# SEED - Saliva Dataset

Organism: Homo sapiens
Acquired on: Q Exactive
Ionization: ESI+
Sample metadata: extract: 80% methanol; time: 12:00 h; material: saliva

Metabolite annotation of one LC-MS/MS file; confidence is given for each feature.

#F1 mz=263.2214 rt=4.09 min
strong (>30%): 83.0856 [C6H11+]
medium (5-30%): 55.0547 [C4H7+] 57.0704 [C4H9+] 69.0702 [C5H9+] 89.0598 97.1012 [C7H13+] 107.0703 [C4H11O3+] 133.0647 179.0155 209.9978
Interpretation: Likely formula C14H30O4 ([M+H]+, ion C14H31O4+).
Ranked candidates for C14H30O4 [M+H]+: 1-[2-(2-hydroxyethoxy)ethoxy]decan-2-ol, CCCCCCCCC(O)COCCOCCO, p=0.08 | OCCCCCCCCCCOCCOCCO (in silico), p=0.07 | not listed, p=0.85

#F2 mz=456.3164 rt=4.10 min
strong (>30%): 89.0597 [C4H9O2+] 139.1118 [C9H15O+] 183.1378 [C11H19O2+]
medium (5-30%): 69.0701 [C5H9+] 114.0676 121.1009 [C9H13+] 133.0858 [C6H13O3+] 177.1129 [C8H17O4+] 201.1483 [C11H21O3+] 421.2792 [C21H41O8+]
Interpretation: Likely formula C21H42O9 ([M+NH4]+, ion C21H46NO9+). Likely class: Fatty Acyls.

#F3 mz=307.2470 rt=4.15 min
strong (>30%): 83.0856 [C6H11+] 89.0597 [C4H9O2+] 151.0965 [C6H15O4+]
medium (5-30%): 55.0547 [C4H7+] 57.0703 [C4H9+] 69.0702 [C5H9+] 71.0860 [C5H11+] 81.0703 [C6H9+] 97.1012 [C7H13+] 133.0860 [C6H13O3+]
Interpretation: Likely formula C16H34O5 ([M+H]+, ion C16H35O5+).
Ranked candidates for C16H34O5 [M+H]+: 10-[2-[2-(2-hydroxyethoxy)ethoxy]ethoxy]decan-1-ol, OCCCCCCCCCCOCCOCCOCCO (in silico), p=0.13 | not listed, p=0.87

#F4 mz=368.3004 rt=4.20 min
strong (>30%): 83.0856 [C6H11+] 89.0597 [C4H9O2+] 133.0860 [C6H13O3+] 195.1227 [C8H19O5+]
medium (5-30%): 57.0703 [C4H9+] 69.0702 [C5H9+] 97.1010 [C7H13+] 145.1224 [C8H17O2+] 177.1119 [C8H17O4+] 351.2737 [C18H39O6+]
Interpretation: Likely formula C18H38O6 ([M+NH4]+, ion C18H42NO6+).
Ranked candidates for C18H38O6 [M+NH4]+: OCCCCCCCCCCOCCOCCOCCOCCO (in silico), p=0.08 | 1-[2-[2-[2-(2-hydroxyethoxy)ethoxy]ethoxy]ethoxy]decan-2-ol, CCCCCCCCC(O)COCCOCCOCCOCCO, p=0.03 | not listed, p=0.89

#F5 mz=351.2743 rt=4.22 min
strong (>30%): 83.0856 [C6H11+] 89.0597 [C4H9O2+] 133.0860 [C6H13O3+] 195.1229 [C8H19O5+]
medium (5-30%): 55.0547 [C4H7+] 57.0703 [C4H9+] 69.0702 [C5H9+] 97.1013 [C7H13+] 151.0967 [C6H15O4+] 351.2755 [precursor]
Interpretation: Likely formula C18H38O6 ([M+H]+, ion C18H39O6+). Likely class: Organooxygen compounds.
Ranked candidates for C18H38O6 [M+H]+: OCCCCCCCCCCOCCOCCOCCOCCO (in silico), p=0.16 | 1-[2-[2-[2-(2-hydroxyethoxy)ethoxy]ethoxy]ethoxy]decan-2-ol, CCCCCCCCC(O)COCCOCCOCCOCCO, p=0.03 | not listed, p=0.81

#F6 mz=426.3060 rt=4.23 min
strong (>30%): 89.0597 [C4H9O2+] 133.0859 [C6H13O3+] 135.1167 [C10H15+] 153.1274 [C10H17O+] 197.1535 [C12H21O2+] 391.2688 [C20H39O7+]
medium (5-30%): 69.0702 [C5H9+] 81.0700 [C6H9+] 99.0441 [C5H7O2+] 215.1648 [C12H23O3+]
Interpretation: Likely formula C20H40O8 ([M+NH4]+, ion C20H44NO8+).
Ranked candidates for C20H40O8 [M+NH4]+: O=C(CCCCCCCCCO)OCCOCCOCCOCCOCCO (in silico), p=0.11 | not listed, p=0.89

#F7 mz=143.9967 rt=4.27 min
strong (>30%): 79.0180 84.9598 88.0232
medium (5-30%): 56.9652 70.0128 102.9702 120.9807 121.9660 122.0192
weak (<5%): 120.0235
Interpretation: Unknown.

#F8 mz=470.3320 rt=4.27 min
strong (>30%): 89.0597 [C4H9O2+] 133.0859 [C6H13O3+] 135.1167 [C10H15+] 153.1274 [C10H17O+] 197.1535 [C12H21O2+] 435.2942 [C22H43O8+]
medium (5-30%): 69.0700 [C5H9+] 81.0701 [C6H9+] 99.0439 [C5H7O2+] 259.1902
Interpretation: Likely formula C22H44O9 ([M+NH4]+, ion C22H48NO9+).
Ranked candidates for C22H44O9 [M+NH4]+: O=C(CCCCCCCCCO)OCCOCCOCCOCCOCCOCCO (in silico), p=0.12 | not listed, p=0.88

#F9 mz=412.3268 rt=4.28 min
strong (>30%): 83.0856 [C6H11+] 89.0597 [C4H9O2+] 133.0858 [C6H13O3+] 239.1488 [C10H23O6+] 395.3003 [C20H43O7+]
medium (5-30%): 55.0547 [C4H7+] 57.0704 [C4H9+] 69.0702 [C5H9+] 97.1012 [C7H13+] 177.1123 [C8H17O4+]
Interpretation: Likely formula C20H42O7 ([M+NH4]+, ion C20H46NO7+).
Ranked candidates for C20H42O7 [M+NH4]+: OCCCCCCCCCCOCCOCCOCCOCCOCCO (in silico), p=0.09 | CCCCCCCCC(O)COCCOCCOCCOCCOCCO, p=0.07 | not listed, p=0.84

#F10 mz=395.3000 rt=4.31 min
strong (>30%): 83.0856 [C6H11+] 89.0597 [C4H9O2+] 133.0858 [C6H13O3+]
medium (5-30%): 55.0547 [C4H7+] 57.0704 [C4H9+] 69.0701 [C5H9+] 81.0700 [C6H9+] 97.1010 [C7H13+] 177.1119 [C8H17O4+] 239.1486 [C10H23O6+]
Interpretation: Likely formula C20H42O7 ([M+H]+, ion C20H43O7+). Likely class: Organooxygen compounds.
Ranked candidates for C20H42O7 [M+H]+: OCCCCCCCCCCOCCOCCOCCOCCOCCO (in silico), p=0.16 | CCCCCCCCC(O)COCCOCCOCCOCCOCCO, p=0.04 | not listed, p=0.80

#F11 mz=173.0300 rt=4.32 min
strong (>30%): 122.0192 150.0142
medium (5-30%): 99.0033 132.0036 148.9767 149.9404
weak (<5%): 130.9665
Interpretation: No confident match or formula.

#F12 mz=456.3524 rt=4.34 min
strong (>30%): 83.0856 [C6H11+] 89.0597 [C4H9O2+] 133.0858 [C6H13O3+]
medium (5-30%): 55.0547 [C4H7+] 57.0703 [C4H9+] 69.0702 [C5H9+] 97.1013 [C7H13+] 177.1121 [C8H17O4+] 283.1744 [C12H27O7+] 439.3261 [C22H47O8+]
Interpretation: Likely formula C22H46O8 ([M+NH4]+, ion C22H50NO8+). Likely class: Organooxygen compounds.
Ranked candidates for C22H46O8 [M+NH4]+: CCCCCCCCC(O)COCCOCCOCCOCCOCCOCCO, p=0.30 | not listed, p=0.70

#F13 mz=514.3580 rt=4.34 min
strong (>30%): 89.0598 [C4H9O2+] 133.0856 [C6H13O3+] 153.1276 [C10H17O+] 197.1533 [C12H21O2+]
medium (5-30%): 69.0702 [C5H9+] 73.0286 [C3H5O2+] 95.0854 [C7H11+] 107.0854 [C8H11+] 135.1167 [C10H15+] 479.3241
Interpretation: Likely formula C24H48O10 ([M+NH4]+, ion C24H52NO10+).
Ranked candidates for C24H48O10 [M+NH4]+: O=C(CCCCCCCCCO)OCCOCCOCCOCCOCCOCCOCCO (in silico), p=0.12 | not listed, p=0.88

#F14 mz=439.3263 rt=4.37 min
strong (>30%): 83.0856 [C6H11+] 89.0597 [C4H9O2+] 133.0856 [C6H13O3+]
medium (5-30%): 55.0547 [C4H7+] 57.0702 [C4H9+] 69.0701 [C5H9+] 97.1011 [C7H13+] 177.1122 [C8H17O4+] 283.1739 [C12H27O7+]
weak (<5%): 226.0047
Interpretation: Likely formula C22H46O8 ([M+H]+, ion C22H47O8+). Likely class: Organooxygen compounds.
Ranked candidates for C22H46O8 [M+H]+: OCCCCCCCCCCOCCOCCOCCOCCOCCOCCO (in silico), p=0.09 | CCCCCCCCC(O)COCCOCCOCCOCCOCCOCCO, p=0.09 | not listed, p=0.82

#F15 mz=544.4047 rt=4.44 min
strong (>30%): 83.0856 [C6H11+] 89.0597 [C4H9O2+] 133.0859 [C6H13O3+]
medium (5-30%): 55.0547 [C4H7+] 57.0705 [C4H9+] 69.0702 [C5H9+] 87.0440 [C4H7O2+] 97.1011 [C7H13+] 177.1121 [C8H17O4+] 371.2279 [C16H35O9+]
Interpretation: Likely formula C26H54O10 ([M+NH4]+, ion C26H58NO10+).
Ranked candidates for C26H54O10 [M+NH4]+: CCCCCCCCC(O)COCCOCCOCCOCCOCCOCCOCCOCCO, p=0.34 | OCCCCCCCCCCOCCOCCOCCOCCOCCOCCOCCOCCO (in silico), p=0.05 | not listed, p=0.61

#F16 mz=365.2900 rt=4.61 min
strong (>30%): 83.0858 [C6H11+] 89.0597 [C4H9O2+] 97.1011 [C7H13+] 133.0860 [C6H13O3+] 195.1231 [C8H19O5+]
medium (5-30%): 55.0547 [C4H7+] 57.0703 [C4H9+] 69.0701 [C5H9+] 71.0859 [C5H11+] 95.0854 [C7H11+]
Interpretation: Likely formula C19H40O6 ([M+H]+, ion C19H41O6+).
Ranked candidates for C19H40O6 [M+H]+: CCCCCCCCCC(O)COCCOCCOCCOCCO, p=0.16 | OCCCCCCCCCCCOCCOCCOCCOCCO (in silico), p=0.04 | not listed, p=0.80

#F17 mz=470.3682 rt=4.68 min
strong (>30%): 89.0597 [C4H9O2+] 97.1011 [C7H13+] 133.0858 [C6H13O3+]
medium (5-30%): 71.0857 [C5H11+] 83.0857 [C6H11+] 176.1178 177.1118 [C8H17O4+] 283.1740 [C12H27O7+] 435.3281 453.3418 [C23H49O8+]
Interpretation: Likely formula C23H48O8 ([M+NH4]+, ion C23H52NO8+).
Ranked candidates for C23H48O8 [M+NH4]+: CCCCCCCCCC(O)COCCOCCOCCOCCOCCOCCO, p=0.26 | OCCCCCCCCCCCOCCOCCOCCOCCOCCOCCO (in silico), p=0.09 | not listed, p=0.65

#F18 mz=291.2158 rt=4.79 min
strong (>30%): 69.0701 [C5H9+] 83.0856 [C6H11+] 97.1012 [C7H13+] 103.0389 [C4H7O3+] 121.0496 [C4H9O4+]
medium (5-30%): 55.0546 [C4H7+] 57.0704 [C4H9+] 71.0858 [C5H11+] 95.0853 [C7H11+] 111.1170 [C8H15+]
Interpretation: Likely formula C15H30O5 ([M+H]+, ion C15H31O5+).

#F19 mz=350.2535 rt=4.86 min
strong (>30%): 71.0493 [C4H7O+] 103.0389 [C4H7O3+] 103.0753 [C5H11O2+] 169.1585 [C11H21O+]
medium (5-30%): 59.0496 [C3H7O+] 87.0440 [C4H7O2+] 95.0852 [C7H11+] 109.1012 [C8H13+] 119.0702 [C5H11O3+] 151.1481 [C11H19+]
Interpretation: The ion is C17H36NO6+.

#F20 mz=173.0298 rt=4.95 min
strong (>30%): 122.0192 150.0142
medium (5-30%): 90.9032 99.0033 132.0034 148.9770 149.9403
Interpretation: No confident match or formula.

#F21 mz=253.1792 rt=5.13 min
strong (>30%): 81.0699 [C6H9+] 85.0648 [C5H9O+] 93.0699 [C7H9+] 107.0855 [C8H11+] 109.1010 [C8H13+] 119.0855 [C9H11+] 121.1012 [C9H13+] 127.0751 [C7H11O2+] 175.1480 [C13H19+] 235.1684 [C15H23O2+]
Interpretation: Likely formula C15H24O3 ([M+H]+, ion C15H25O3+).
Ranked candidates for C15H24O3 [M+H]+: tricinonoic acid, C=C(C=CC(CCC(C)=O)C(C)C)CCC(=O)O, p=0.15 | 7-methylidene-10-oxo-4-propan-2-ylundec-5-enoic acid, C=C(C=CC(CCC(=O)O)C(C)C)CCC(C)=O, p=0.08 | not listed, p=0.77

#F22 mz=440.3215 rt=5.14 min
strong (>30%): 97.1011 [C7H13+] 103.0389 [C4H7O3+] 133.0859 [C6H13O3+] 169.1586 [C11H21O+] 170.1618 253.1283 [C10H21O7+]
medium (5-30%): 87.0440 [C4H7O2+] 89.0599 [C4H9O2+] 131.0698 [C6H11O3+] 147.0648 [C6H11O4+]
Interpretation: Likely formula C21H42O8 ([M+NH4]+, ion C21H46NO8+).

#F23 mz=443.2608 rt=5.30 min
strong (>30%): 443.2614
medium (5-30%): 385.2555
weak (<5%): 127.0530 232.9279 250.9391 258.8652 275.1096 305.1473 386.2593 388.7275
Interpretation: No annotation.

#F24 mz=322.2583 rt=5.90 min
strong (>30%): 57.0703 [C4H9+] 71.0858 [C5H11+] 85.1012 [C6H13+] 87.0441 [C4H7O2+] 103.0388 [C4H7O3+] 107.0701 [C4H11O3+] 119.0702 [C5H11O3+] 165.0756 [C6H13O5+]
medium (5-30%): 103.0755 [C5H11O2+] 147.0653 [C6H11O4+]
Interpretation: Likely formula C16H32O5 ([M+NH4]+, ion C16H36NO5+).
Ranked candidates for C16H32O5 [M+NH4]+: 2-[2-(2-decoxyethoxy)ethoxy]acetic acid, CCCCCCCCCCOCCOCCOCC(=O)O (in silico), p=0.13 | not listed, p=0.87

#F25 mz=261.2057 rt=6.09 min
strong (>30%): 57.0703 [C4H9+] 71.0858 [C5H11+] 85.1013 [C6H13+] 103.0390 [C4H7O3+]
medium (5-30%): 75.0443 [C3H7O2+] 121.0496 [C4H9O4+]
Interpretation: Best ion formula, uncertain: C14H29O4+.

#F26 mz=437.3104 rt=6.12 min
strong (>30%): 71.0858 [C5H11+] 85.1013 [C6H13+] 89.0599 [C4H9O2+] 103.0390 [C4H7O3+]
medium (5-30%): 57.0704 [C4H9+] 59.0497 [C3H7O+] 87.0441 [C4H7O2+] 103.0755 [C5H11O2+] 131.0707 [C6H11O3+] 133.0863 [C6H13O3+]
Interpretation: Likely formula C22H44O8 ([M+H]+, ion C22H45O8+).
Ranked candidates for C22H44O8 [M+H]+: CCCCCCCCCCOCCOCCOCCOCCOCCOCC(=O)O, p=0.23 | not listed, p=0.77

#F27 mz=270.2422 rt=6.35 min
strong (>30%): 57.0340 [C3H5O+] 57.0704 [C4H9+] 85.0649 [C5H9O+] 127.1119 [C8H15O+] 252.2318 [C16H30NO+]
medium (5-30%): 109.1013 [C8H13+] 126.1278 [C8H16N+] 144.1383 [C8H18NO+] 196.2079
weak (<5%): 168.1748 [C11H22N+]
Interpretation: The ion is C16H32NO2+.

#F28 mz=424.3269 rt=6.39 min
strong (>30%): 57.0704 [C4H9+] 85.1014 [C6H13+] 103.0390 [C4H7O3+] 103.0754 [C5H11O2+]
medium (5-30%): 59.0496 [C3H7O+] 71.0859 [C5H11+] 89.0597 [C4H9O2+] 90.9766 131.0699 [C6H11O3+] 207.1229 [C9H19O5+]
Interpretation: Likely formula C21H42O7 ([M+NH4]+, ion C21H46NO7+).
Ranked candidates for C21H42O7 [M+NH4]+: CCCCCCCCCCCOCCOCCOCCOCCOCC(=O)O, p=0.50 | not listed, p=0.50

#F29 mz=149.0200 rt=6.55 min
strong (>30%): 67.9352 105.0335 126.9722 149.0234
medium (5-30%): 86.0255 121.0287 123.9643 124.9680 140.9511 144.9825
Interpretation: No confident match or formula.

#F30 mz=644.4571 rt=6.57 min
strong (>30%): 89.0597 [C4H9O2+] 103.0390 [C4H7O3+]
medium (5-30%): 57.0703 [C4H9+] 71.0858 [C5H11+] 85.1012 [C6H13+] 87.0442 [C4H7O2+] 103.0752 [C5H11O2+] 133.0859 [C6H13O3+] 147.0651 [C6H11O4+] 177.1120 [C8H17O4+]
Interpretation: Likely formula C31H62O12 ([M+NH4]+, ion C31H66NO12+). Likely class: Carboxylic acids and derivatives.
Ranked candidates for C31H62O12 [M+NH4]+: CCCCCCCCCCCOCCOCCOCCOCCOCCOCCOCCOCCOCCOCC(=O)O, p=0.49 | not listed, p=0.51

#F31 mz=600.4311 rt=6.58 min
strong (>30%): 89.0597 [C4H9O2+] 103.0390 [C4H7O3+]
medium (5-30%): 57.0704 [C4H9+] 59.0496 [C3H7O+] 71.0858 [C5H11+] 85.1013 [C6H13+] 87.0441 [C4H7O2+] 103.0753 [C5H11O2+] 133.0860 [C6H13O3+] 147.0655 [C6H11O4+]
Interpretation: Likely formula C29H58O11 ([M+NH4]+, ion C29H62NO11+).
Ranked candidates for C29H58O11 [M+NH4]+: CCCCCCCCCCCOCCOCCOCCOCCOCCOCCOCCOCCOCC(=O)O (in silico), p=0.19 | not listed, p=0.81

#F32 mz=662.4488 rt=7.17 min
strong (>30%): 71.0858 [C5H11+] 73.0286 [C3H5O2+] 89.0595 [C4H9O2+]
medium (5-30%): 57.0705 [C4H9+] 133.0859 [C6H13O3+] 247.2056 [C17H27O+] 283.7886 291.2315 [C19H31O2+] 388.4431 441.0021
Interpretation: Likely formula C34H60O11 ([M+NH4]+, ion C34H64NO11+). Likely class: Benzene and substituted derivatives.
Ranked candidates for C34H60O11 [M+NH4]+: CCCCCCCCCc1ccc(OCCOCCOCCOCCOCCOCCOCCOCCOCCOC=O)cc1 (in silico), p=0.14 | CCCCCCCCCc1ccc(OCCOCCOCCOCCOCCOCCOCCOCCOCCC(=O)O)cc1, p=0.13 | CCCCCCCCCc1ccc(OCCOCCOCCOCCOCCOCCOCCOCCOCC(=O)OC)cc1, p=0.05 | not listed, p=0.68

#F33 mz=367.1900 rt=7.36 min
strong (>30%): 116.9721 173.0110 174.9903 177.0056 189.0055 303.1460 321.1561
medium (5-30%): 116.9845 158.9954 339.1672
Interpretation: Not annotated.

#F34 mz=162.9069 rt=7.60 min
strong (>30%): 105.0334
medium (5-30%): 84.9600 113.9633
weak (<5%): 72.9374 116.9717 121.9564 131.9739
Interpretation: Unassigned.

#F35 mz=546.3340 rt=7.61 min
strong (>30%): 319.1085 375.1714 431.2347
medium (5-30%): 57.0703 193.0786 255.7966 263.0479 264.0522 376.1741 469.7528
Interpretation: Unknown.

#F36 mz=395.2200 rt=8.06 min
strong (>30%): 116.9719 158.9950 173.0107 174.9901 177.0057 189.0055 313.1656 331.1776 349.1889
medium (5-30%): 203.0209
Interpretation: Not annotated.

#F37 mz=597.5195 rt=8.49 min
strong (>30%): 70.0655 [C4H8N+] 115.0865 [C5H11N2O+]
medium (5-30%): 116.0707 [C5H10NO2+] 305.2595 [C19H33N2O+] 323.2692 [C19H35N2O2+] 341.2800 [C19H37N2O3+] 597.5198 [precursor]
Interpretation: Likely formula C35H68N2O5 ([M+H]+, ion C35H69N2O5+). Likely class: Carboxylic acids and derivatives.
Ranked candidates for C35H68N2O5 [M+H]+: CCCCCCCCCCCCCCCC(=O)OC(CCCCCCCCCCC)CC(=O)NC(CCCN)C(=O)O (in silico), p=0.17 | CCCCCCCCCCCCCCCC(=O)OC(CCCCCC)CCCCCCC(=O)NC(CCCN)C(=O)O, p=0.13 | not listed, p=0.70

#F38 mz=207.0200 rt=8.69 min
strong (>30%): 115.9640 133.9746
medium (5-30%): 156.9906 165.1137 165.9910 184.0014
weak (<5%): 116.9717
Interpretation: Unassigned.

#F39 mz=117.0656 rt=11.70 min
strong (>30%): 56.0499 [C3H6N+] 76.0395 [C2H6NO2+] 85.0396 [C3H5N2O+] 117.0657 [precursor]
medium (5-30%): 58.0656 [C3H8N+] 60.0448 [C2H6NO+] 70.0654 72.0810 73.0762 [C3H9N2+] 75.0556 [C2H7N2O+]
Interpretation: The ion is C4H9N2O2+.

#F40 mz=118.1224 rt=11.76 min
strong (>30%): 56.0500 [C3H6N+] 72.0811 [C4H10N+] 100.1121 [C6H14N+] 118.1226 [precursor]
medium (5-30%): 58.0656 [C3H8N+] 73.0651 [C4H9O+] 75.0555 76.0395 85.0397 86.0965 [C5H12N+]
Interpretation: Best ion formula, uncertain: C6H16NO+.
Ranked candidates for C6H15NO [M+H]+: hexyl(oxido)azanium, CCCCCC[NH2+][O-], p=0.06 | N-propylpropan-1-amine oxide, CCC[NH+]([O-])CCC, p=0.05 | not listed, p=0.89
